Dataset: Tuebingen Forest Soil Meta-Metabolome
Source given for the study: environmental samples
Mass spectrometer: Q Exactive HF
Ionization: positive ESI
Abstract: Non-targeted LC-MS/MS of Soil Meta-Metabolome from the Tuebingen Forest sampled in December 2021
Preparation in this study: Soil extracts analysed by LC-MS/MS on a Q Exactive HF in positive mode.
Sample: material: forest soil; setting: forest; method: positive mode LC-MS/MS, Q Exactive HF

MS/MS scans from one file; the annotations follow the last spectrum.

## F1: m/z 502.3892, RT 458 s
57.0706 10 C4H9+
74.0970 100 C4H12N+
75.1002 5
93.0703 2
135.1170 12 C10H15+
## F2: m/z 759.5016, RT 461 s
373.2346 100 C21H34NaO4+
374.2381 27
375.2408 4
391.2450 57
392.2484 15
393.2518 3
## F3: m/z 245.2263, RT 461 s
55.0549 17 C4H7+
69.0705 20 C5H9+
81.0704 55 C6H9+
83.0861 17 C6H11+
93.0703 28 C7H9+
95.0859 49 C7H11+
97.1016 34 C7H13+
107.0858 44 C8H11+
109.1015 44 C8H13+
119.0857 16 C9H11+
121.1013 36
123.1169 34 C9H15+
133.1012 19
135.1169 52 C10H15+
147.1169 22 C11H15+ loss of C7H14
149.1324 72 C11H17+ loss of C7H12
161.1324 28 C12H17+ loss of C6H12
163.1481 68 C12H19+ loss of C6H10
175.1481 50 C13H19+ loss of C5H10
189.1636 57 C14H21+ loss of C4H8
203.1793 26 C15H23+ loss of C3H6
245.2259 100 precursor

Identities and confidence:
F1 (502.3892): Best ion formula, uncertain: C31H52NO4+.
F2 (759.5016): Ion formula C42H72NaO10+; adduct and structure open. Another ion of the same compound would help confirm this.
F3 (245.2263): Ion formula C18H29+; adduct and structure open.
